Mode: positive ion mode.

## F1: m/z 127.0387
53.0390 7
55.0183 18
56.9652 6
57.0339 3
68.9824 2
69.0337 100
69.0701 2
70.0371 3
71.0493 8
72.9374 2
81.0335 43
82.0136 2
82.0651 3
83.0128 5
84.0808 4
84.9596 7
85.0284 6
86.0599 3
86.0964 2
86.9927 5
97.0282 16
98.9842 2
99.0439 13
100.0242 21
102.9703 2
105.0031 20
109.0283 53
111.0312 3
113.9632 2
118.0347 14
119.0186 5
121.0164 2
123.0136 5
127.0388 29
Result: Ion formula C6H7O3+; adduct and structure open. (p = 1.00). Retention time: 18 s.
Assigned peaks: m/z 53.0390 C4H5+ (C2H2O3 lost) | m/z 55.0183 C3H3O+ (C3H4O2 lost) | m/z 69.0337 C4H5O+ (C2H2O2 lost) | m/z 71.0493 C4H7O+ (C2O2 lost) | m/z 81.0335 C5H5O+ (CH2O2 lost) | m/z 83.0128 C4H3O2+ (C2H4O lost) | m/z 85.0284 C4H5O2+ (C2H2O lost) | m/z 97.0282 C5H5O2+ (CH2O lost) | m/z 99.0439 C5H7O2+ (CO lost) | m/z 109.0283 C6H5O2+ (H2O lost) | m/z 127.0388 C6H7O3+ (precursor)

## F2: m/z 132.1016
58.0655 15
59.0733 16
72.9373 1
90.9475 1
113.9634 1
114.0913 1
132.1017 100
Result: Ion formula C6H14NO2+; adduct and structure open. (p = 1.00). Retention time: 18 s.
Assigned peaks: m/z 58.0655 C3H8N+ (C3H6O2 lost) | m/z 132.1017 C6H14NO2+ (precursor)

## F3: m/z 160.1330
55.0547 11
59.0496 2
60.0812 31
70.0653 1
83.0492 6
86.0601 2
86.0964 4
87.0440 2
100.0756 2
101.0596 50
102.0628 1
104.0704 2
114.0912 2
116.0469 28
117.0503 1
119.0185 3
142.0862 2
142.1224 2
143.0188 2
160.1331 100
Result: Ion formula C8H18NO2+; adduct and structure open. (p = 1.00). Retention time: 19 s.
Assigned peaks: m/z 55.0547 C4H7+ (C4H11NO2 lost) | m/z 59.0496 C3H7O+ (C5H11NO lost) | m/z 60.0812 C3H10N+ (C5H8O2 lost) | m/z 83.0492 C5H7O+ (C3H11NO lost) | m/z 86.0964 C5H12N+ (C3H6O2 lost) | m/z 87.0440 C4H7O2+ (C4H11N lost) | m/z 101.0596 C5H9O2+ (C3H9N lost) | m/z 114.0912 C6H12NO+ (C2H6O lost) | m/z 142.1224 C8H16NO+ (H2O lost) | m/z 160.1331 C8H18NO2+ (precursor)

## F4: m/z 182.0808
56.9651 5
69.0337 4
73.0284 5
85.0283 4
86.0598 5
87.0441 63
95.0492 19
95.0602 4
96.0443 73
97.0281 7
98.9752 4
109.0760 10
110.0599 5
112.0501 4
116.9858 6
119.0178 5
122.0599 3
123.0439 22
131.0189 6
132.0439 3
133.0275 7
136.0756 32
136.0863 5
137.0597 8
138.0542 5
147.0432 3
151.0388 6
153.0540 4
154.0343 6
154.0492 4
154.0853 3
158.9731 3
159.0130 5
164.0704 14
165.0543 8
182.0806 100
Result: Ion formula C9H12NO3+; adduct and structure open. (p = 1.00). Retention time: 22 s.
Chance of each structure for C9H11NO3 [M+H]+: 4-(4-oxo-1-pyridinyl)butanoic acid, O=C(O)CCCn1ccc(=O)cc1: 0.06 | 4-(2-oxo-1-pyridinyl)butanoic acid, O=C(O)CCCn1ccccc1=O: 0.04 | O=C([O-])CCC[n+]1cccc(O)c1 (in silico): 0.04 | other: 0.86
Assigned peaks: m/z 69.0337 C4H5O+ (C5H7NO2 lost) | m/z 73.0284 C3H5O2+ (C6H7NO lost) | m/z 85.0283 C4H5O2+ (C5H7NO lost) | m/z 86.0598 C4H8NO+ (C5H4O2 lost) | m/z 87.0441 C4H7O2+ (C5H5NO lost) | m/z 95.0492 C6H7O+ (C3H5NO2 lost) | m/z 96.0443 C5H6NO+ (C4H6O2 lost) | m/z 97.0281 C5H5O2+ (C4H7NO lost) | m/z 110.0599 C6H8NO+ (C3H4O2 lost) | m/z 122.0599 C7H8NO+ (C2H4O2 lost) | m/z 123.0439 C7H7O2+ (C2H5NO lost) | m/z 132.0439 C8H6NO+ (CH6O2 lost) | m/z 133.0275 C8H5O2+ (CH7NO lost) | m/z 136.0756 C8H10NO+ (CH2O2 lost) | m/z 137.0597 C8H9O2+ (CH3NO lost) | m/z 138.0542 C7H8NO2+ (C2H4O lost) | m/z 147.0432 C9H7O2+ (H2O + NH3 lost) | m/z 151.0388 C8H7O3+ (CH5N lost) | m/z 153.0540 C8H9O3+ (CH3N lost) | m/z 154.0492 C7H8NO3+ (C2H4 lost) | m/z 164.0704 C9H10NO2+ (H2O lost) | m/z 165.0543 C9H9O3+ (NH3 lost) | m/z 182.0806 C9H12NO3+ (precursor)

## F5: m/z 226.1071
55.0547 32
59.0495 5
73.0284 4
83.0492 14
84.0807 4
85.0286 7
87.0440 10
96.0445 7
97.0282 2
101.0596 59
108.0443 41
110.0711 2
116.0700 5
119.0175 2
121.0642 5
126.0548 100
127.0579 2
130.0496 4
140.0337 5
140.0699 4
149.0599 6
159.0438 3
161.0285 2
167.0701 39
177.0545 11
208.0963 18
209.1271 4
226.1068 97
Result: Ion formula C11H16NO4+; adduct and structure open. (p = 0.99). Retention time: 22 s.
Assigned peaks: m/z 55.0547 C4H7+ (C7H9NO4 lost) | m/z 59.0495 C3H7O+ (C8H9NO3 lost) | m/z 73.0284 C3H5O2+ (C8H11NO2 lost) | m/z 83.0492 C5H7O+ (C6H9NO3 lost) | m/z 84.0807 C5H10N+ (C6H6O4 lost) | m/z 85.0286 C4H5O2+ (C7H11NO2 lost) | m/z 87.0440 C4H7O2+ (C7H9NO2 lost) | m/z 96.0445 C5H6NO+ (C6H10O3 lost) | m/z 101.0596 C5H9O2+ (C6H7NO2 lost) | m/z 108.0443 C6H6NO+ (C5H10O3 lost) | m/z 116.0700 C5H10NO2+ (C6H6O2 lost) | m/z 121.0642 C8H9O+ (C3H7NO3 lost) | m/z 126.0548 C6H8NO2+ (C5H8O2 lost) | m/z 140.0337 C6H6NO3+ (C5H10O lost) | m/z 149.0599 C9H9O2+ (C2H7NO2 lost) | m/z 167.0701 C9H11O3+ (C2H5NO lost) | m/z 177.0545 C10H9O3+ (CH7NO lost) | m/z 208.0963 C11H14NO3+ (H2O lost) | m/z 226.1068 C11H16NO4+ (precursor)

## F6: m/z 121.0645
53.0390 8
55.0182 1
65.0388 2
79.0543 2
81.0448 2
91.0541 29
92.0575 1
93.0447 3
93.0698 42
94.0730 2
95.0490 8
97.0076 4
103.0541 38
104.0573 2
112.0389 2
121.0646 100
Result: Ion formula C8H9O+; adduct and structure open. Possibly formed in the source. (p = 1.00). Retention time: 23 s.
Assigned peaks: m/z 53.0390 C4H5+ (C4H4O lost) | m/z 65.0388 C5H5+ (C3H4O lost) | m/z 79.0543 C6H7+ (C2H2O lost) | m/z 91.0541 C7H7+ (CH2O lost) | m/z 93.0698 C7H9+ (CO lost) | m/z 95.0490 C6H7O+ (C2H2 lost) | m/z 103.0541 C8H7+ (H2O lost) | m/z 121.0646 C8H9O+ (precursor)

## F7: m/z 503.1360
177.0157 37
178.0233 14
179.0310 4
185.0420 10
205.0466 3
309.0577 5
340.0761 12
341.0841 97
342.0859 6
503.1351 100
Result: Likely formula C19H28O14 ([M+Na]+, ion C19H28NaO14+). Class: Organooxygen compounds. (p = 0.99). Retention time: 24 s.
Chance of each structure for C19H28O14 [M+Na]+: COc1cc(O)cc(OC2OC(CO)C(O)C(O)C2O)c1OC1OC(CO)C(O)C(O)C1O (in silico): 0.11 | COc1c(OC2OC(CO)C(O)C(O)C2O)ccc(OC2OC(CO)C(O)C(O)C2O)c1O (in silico): 0.04 | COc1cc(OC2OC(CO)C(O)C(O)C2O)cc(O)c1OC1OC(CO)C(O)C(O)C1O (in silico): 0.04 | other: 0.81
Assigned peaks: m/z 177.0157 C7H6NaO4+ | m/z 178.0233 C7H7NaO4+• | m/z 179.0310 C7H8NaO4+ | m/z 185.0420 C6H10NaO5+ | m/z 309.0577 C12H14NaO8+ (C7H14O6 lost) | m/z 340.0761 C13H17NaO9+• | m/z 341.0841 C13H18NaO9+ (C6H10O5 lost) | m/z 503.1351 C19H28NaO14+ (precursor)

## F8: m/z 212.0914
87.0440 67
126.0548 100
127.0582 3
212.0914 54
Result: Likely formula C10H13NO4 ([M+H]+, ion C10H14NO4+). (p = 0.91). Retention time: 24 s.
Chance of each structure for C10H13NO4 [M+H]+: 4-(3-hydroxy-2-methyl-4-oxo-1-pyridinyl)butanoic acid, Cc1c(O)c(=O)ccn1CCCC(=O)O: 0.12 | 4-[5-hydroxy-2-(hydroxymethyl)pyridin-1-ium-1-yl]butanoate, O=C([O-])CCC[n+]1cc(O)ccc1CO: 0.04 | other: 0.84
Assigned peaks: m/z 87.0440 C4H7O2+ (C6H7NO2 lost) | m/z 126.0548 C6H8NO2+ (C4H6O2 lost) | m/z 212.0914 C10H14NO4+ (precursor)

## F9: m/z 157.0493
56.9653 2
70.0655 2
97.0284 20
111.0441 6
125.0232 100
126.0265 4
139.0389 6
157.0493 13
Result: Likely formula C7H8O4 ([M+H]+, ion C7H9O4+). (p = 0.97). Retention time: 25 s.
Assigned peaks: m/z 97.0284 C5H5O2+ (C2H4O2 lost) | m/z 111.0441 C6H7O2+ (CH2O2 lost) | m/z 125.0232 C6H5O3+ (CH4O lost) | m/z 139.0389 C7H7O3+ (H2O lost) | m/z 157.0493 C7H9O4+ (precursor)

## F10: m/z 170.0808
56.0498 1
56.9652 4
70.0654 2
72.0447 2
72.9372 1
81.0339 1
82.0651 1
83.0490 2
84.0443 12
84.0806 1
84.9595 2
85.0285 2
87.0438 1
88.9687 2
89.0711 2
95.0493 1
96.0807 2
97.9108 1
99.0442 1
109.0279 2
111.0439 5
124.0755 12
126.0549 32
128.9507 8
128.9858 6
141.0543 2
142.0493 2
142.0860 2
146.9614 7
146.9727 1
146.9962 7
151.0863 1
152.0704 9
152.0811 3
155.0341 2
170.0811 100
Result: Ion formula C8H12NO3+; adduct and structure open. (p = 0.95). Retention time: 25 s.
Assigned peaks: m/z 70.0654 C4H8N+ (C4H4O3 lost) | m/z 72.0447 C3H6NO+ (C5H6O2 lost) | m/z 81.0339 C5H5O+ (C3H7NO2 lost) | m/z 83.0490 C5H7O+ (C3H5NO2 lost) | m/z 84.0443 C4H6NO+ (C4H6O2 lost) | m/z 85.0285 C4H5O2+ (C4H7NO lost) | m/z 96.0807 C6H10N+ (C2H2O3 lost) | m/z 99.0442 C5H7O2+ (C3H5NO lost) | m/z 109.0279 C6H5O2+ (C2H7NO lost) | m/z 111.0439 C6H7O2+ (C2H5NO lost) | m/z 124.0755 C7H10NO+ (CH2O2 lost) | m/z 126.0549 C6H8NO2+ (C2H4O lost) | m/z 141.0543 C7H9O3+ (CH3N lost) | m/z 142.0493 C6H8NO3+ (C2H4 lost) | m/z 142.0860 C7H12NO2+ (CO lost) | m/z 152.0704 C8H10NO2+ (H2O lost) | m/z 170.0811 C8H12NO3+ (precursor)

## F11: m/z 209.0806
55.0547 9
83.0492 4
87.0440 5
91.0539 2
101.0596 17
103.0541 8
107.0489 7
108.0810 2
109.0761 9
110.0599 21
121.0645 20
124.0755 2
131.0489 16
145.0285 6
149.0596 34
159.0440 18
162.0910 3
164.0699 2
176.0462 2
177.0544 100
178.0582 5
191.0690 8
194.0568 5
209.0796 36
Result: Ion formula C11H13O4+; adduct and structure open. (p = 1.00). Retention time: 26 s.
Assigned peaks: m/z 55.0547 C4H7+ (C7H6O4 lost) | m/z 83.0492 C5H7O+ (C6H6O3 lost) | m/z 87.0440 C4H7O2+ (C7H6O2 lost) | m/z 101.0596 C5H9O2+ (C6H4O2 lost) | m/z 103.0541 C8H7+ (C3H6O4 lost) | m/z 107.0489 C7H7O+ (C4H6O3 lost) | m/z 121.0645 C8H9O+ (C3H4O3 lost) | m/z 131.0489 C9H7O+ (C2H6O3 lost) | m/z 145.0285 C9H5O2+ (C2H8O2 lost) | m/z 149.0596 C9H9O2+ (C2H4O2 lost) | m/z 159.0440 C10H7O2+ (CH6O2 lost) | m/z 177.0544 C10H9O3+ (CH4O lost) | m/z 209.0796 C11H13O4+ (precursor)

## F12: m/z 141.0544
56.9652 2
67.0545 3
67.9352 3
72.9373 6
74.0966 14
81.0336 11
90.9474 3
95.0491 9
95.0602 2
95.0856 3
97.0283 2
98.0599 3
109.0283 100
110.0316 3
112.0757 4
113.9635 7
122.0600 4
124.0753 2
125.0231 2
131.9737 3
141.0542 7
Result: Likely formula C7H8O3 ([M+H]+, ion C7H9O3+). (p = 0.96). Retention time: 27 s.
Chance of each structure for C7H8O3 [M+H]+: 2-Methoxyhydroquinone, COc1cc(O)ccc1O: 0.27 | 3-Methoxycatechol, COc1cccc(O)c1O: 0.05 | 4-methoxybenzene-1,3-diol, COc1ccc(O)cc1O: 0.05 | 2-methoxyresorcinol, COc1c(O)cccc1O: 0.04 | methyl (2E,4E)-6-oxohexa-2,4-dienoate, COC(=O)C=CC=CC=O: 0.04 | other: 0.55
Assigned peaks: m/z 81.0336 C5H5O+ (C2H4O2 lost) | m/z 95.0491 C6H7O+ (CH2O2 lost) | m/z 109.0283 C6H5O2+ (CH4O lost) | m/z 141.0542 C7H9O3+ (precursor)

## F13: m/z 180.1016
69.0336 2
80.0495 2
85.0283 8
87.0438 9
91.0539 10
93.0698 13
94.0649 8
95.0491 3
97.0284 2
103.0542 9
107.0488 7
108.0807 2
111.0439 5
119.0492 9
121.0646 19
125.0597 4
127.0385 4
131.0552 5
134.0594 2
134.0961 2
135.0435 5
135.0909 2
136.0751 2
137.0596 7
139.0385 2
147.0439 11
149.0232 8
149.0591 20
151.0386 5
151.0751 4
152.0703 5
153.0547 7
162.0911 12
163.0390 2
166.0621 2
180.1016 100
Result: Ion formula C10H14NO2+; adduct and structure open. (p = 1.00). Retention time: 27 s.
Chance of each structure for C10H13NO2 [M+H]+: N-Methylnorsalsolinol, CN1CCc2cc(O)c(O)cc2C1: 0.14 | Homarylamine, CNCCc1ccc2c(c1)OCO2: 0.04 | N-Methylphenylalanine, CNC(Cc1ccccc1)C(=O)O: 0.04 | other: 0.78
Assigned peaks: m/z 69.0336 C4H5O+ (C6H9NO lost) | m/z 80.0495 C5H6N+ (C5H8O2 lost) | m/z 85.0283 C4H5O2+ (C6H9N lost) | m/z 87.0438 C4H7O2+ (C6H7N lost) | m/z 91.0539 C7H7+ (C3H7NO2 lost) | m/z 93.0698 C7H9+ (C3H5NO2 lost) | m/z 94.0649 C6H8N+ (C4H6O2 lost) | m/z 95.0491 C6H7O+ (C4H7NO lost) | m/z 97.0284 C5H5O2+ (C5H9N lost) | m/z 103.0542 C8H7+ (C2H7NO2 lost) | m/z 107.0488 C7H7O+ (C3H7NO lost) | m/z 108.0807 C7H10N+ (C3H4O2 lost) | m/z 111.0439 C6H7O2+ (C4H7N lost) | m/z 119.0492 C8H7O+ (C2H7NO lost) | m/z 121.0646 C8H9O+ (C2H5NO lost) | m/z 125.0597 C7H9O2+ (C3H5N lost) | m/z 134.0594 C8H8NO+ (C2H6O lost) | m/z 134.0961 C9H12N+ (CH2O2 lost) | m/z 135.0435 C8H7O2+ (C2H7N lost) | m/z 136.0751 C8H10NO+ (C2H4O lost) | m/z 137.0596 C8H9O2+ (C2H5N lost) | m/z 149.0591 C9H9O2+ (CH5N lost) | m/z 151.0751 C9H11O2+ (CH3N lost) | m/z 152.0703 C8H10NO2+ (C2H4 lost) | m/z 162.0911 C10H12NO+ (H2O lost) | m/z 180.1016 C10H14NO2+ (precursor)

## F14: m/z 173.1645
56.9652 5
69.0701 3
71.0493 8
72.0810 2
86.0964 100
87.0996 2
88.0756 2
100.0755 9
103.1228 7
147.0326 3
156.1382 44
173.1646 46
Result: Likely formula C9H20N2O ([M+H]+, ion C9H21N2O+). (p = 0.99). Retention time: 28 s.
Chance of each structure for C9H20N2O [M+H]+: N-(5-aminopentyl)butanamide, CCCC(=O)NCCCCCN (in silico): 0.11 | N-(5-aminopentyl)-2-methylpropanamide, CC(C)C(=O)NCCCCCN: 0.05 | other: 0.84
Assigned peaks: m/z 71.0493 C4H7O+ (C5H14N2 lost) | m/z 86.0964 C5H12N+ (C4H9NO lost) | m/z 100.0755 C5H10NO+ (C4H11N lost) | m/z 103.1228 C5H15N2+ (C4H6O lost) | m/z 156.1382 C9H18NO+ (NH3 lost) | m/z 173.1646 C9H21N2O+ (precursor)

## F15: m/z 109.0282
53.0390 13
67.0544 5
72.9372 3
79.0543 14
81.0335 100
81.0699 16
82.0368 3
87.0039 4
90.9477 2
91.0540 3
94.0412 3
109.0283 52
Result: Ion formula C6H5O2+; adduct and structure open. (p = 1.00). Retention time: 28 s.
Chance of each structure: 1,4-benzoquinone, O=C1C=CC(=O)C=C1 as [M+H]+: 0.27 | 5-Hydroxymethyl-2-furancarboxaldehyde, O=Cc1ccc(CO)o1 as [M+H-H2O]+: 0.10 | 1,2-Benzoquinone, O=C1C=CC=CC1=O as [M+H]+: 0.06 | other: 0.57
Assigned peaks: m/z 53.0390 C4H5+ (C2O2 lost) | m/z 81.0335 C5H5O+ (CO lost) | m/z 109.0283 C6H5O2+ (precursor)

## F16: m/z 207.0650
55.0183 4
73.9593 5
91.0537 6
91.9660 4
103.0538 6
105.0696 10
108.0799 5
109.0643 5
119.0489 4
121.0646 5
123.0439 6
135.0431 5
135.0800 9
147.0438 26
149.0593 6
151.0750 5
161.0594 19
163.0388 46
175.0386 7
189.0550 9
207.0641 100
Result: Ion formula C11H11O4+; adduct and structure open. (p = 0.99). Retention time: 30 s.
Assigned peaks: m/z 55.0183 C3H3O+ (C8H8O3 lost) | m/z 91.0537 C7H7+ (C4H4O4 lost) | m/z 103.0538 C8H7+ (C3H4O4 lost) | m/z 105.0696 C8H9+ (C3H2O4 lost) | m/z 109.0643 C7H9O+ (C4H2O3 lost) | m/z 119.0489 C8H7O+ (C3H4O3 lost) | m/z 121.0646 C8H9O+ (C3H2O3 lost) | m/z 123.0439 C7H7O2+ (C4H4O2 lost) | m/z 135.0431 C8H7O2+ (C3H4O2 lost) | m/z 135.0800 C9H11O+ (C2O3 lost) | m/z 147.0438 C9H7O2+ (C2H4O2 lost) | m/z 149.0593 C9H9O2+ (C2H2O2 lost) | m/z 151.0750 C9H11O2+ (C2O2 lost) | m/z 161.0594 C10H9O2+ (CH2O2 lost) | m/z 163.0388 C9H7O3+ (C2H4O lost) | m/z 175.0386 C10H7O3+ (CH4O lost) | m/z 189.0550 C11H9O3+ (H2O lost) | m/z 207.0641 C11H11O4+ (precursor)

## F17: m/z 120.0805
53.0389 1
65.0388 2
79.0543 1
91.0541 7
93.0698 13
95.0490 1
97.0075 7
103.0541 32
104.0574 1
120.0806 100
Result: Ion formula C8H10N+; adduct and structure open. (p = 1.00). Retention time: 30 s.
Assigned peaks: m/z 65.0388 C5H5+ (C3H5N lost) | m/z 91.0541 C7H7+ (CH3N lost) | m/z 93.0698 C7H9+ (HCN lost) | m/z 103.0541 C8H7+ (NH3 lost) | m/z 120.0806 C8H10N+ (precursor)

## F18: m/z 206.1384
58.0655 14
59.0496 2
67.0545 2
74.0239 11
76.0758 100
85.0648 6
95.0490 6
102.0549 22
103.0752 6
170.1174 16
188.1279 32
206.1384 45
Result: Neutral formula C9H19NO4 ([M+H]+); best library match Dexpanthenol, SMILES CC(C)(CO)C(O)C(=O)NCCCO. Stereochemistry is not determined. Retention time: 33 s.
Assigned peaks: m/z 58.0655 C3H8N+ (C6H12O4 lost) | m/z 59.0496 C3H7O+ (C6H13NO3 lost) | m/z 67.0545 C5H7+ (C4H13NO4 lost) | m/z 74.0239 C2H4NO2+ (C7H16O2 lost) | m/z 76.0758 C3H10NO+ (C6H10O3 lost) | m/z 85.0648 C5H9O+ (C4H11NO3 lost) | m/z 95.0490 C6H7O+ (C3H13NO3 lost) | m/z 102.0549 C4H8NO2+ (C5H12O2 lost) | m/z 103.0752 C5H11O2+ (C4H9NO2 lost) | m/z 170.1174 C9H16NO2+ (2 H2O lost) | m/z 188.1279 C9H18NO3+ (H2O lost) | m/z 206.1384 C9H20NO4+ (precursor)

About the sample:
Organism: Homo sapiens
Acquired on: Q Exactive
This injection: treatment: baseline (normal sleep); time: visit 1; material: stool; method: C18 reverse phase, positive mode, Q Exactive; extract: ethanol-water (9:1)
Dataset: ONR Primary - Stool
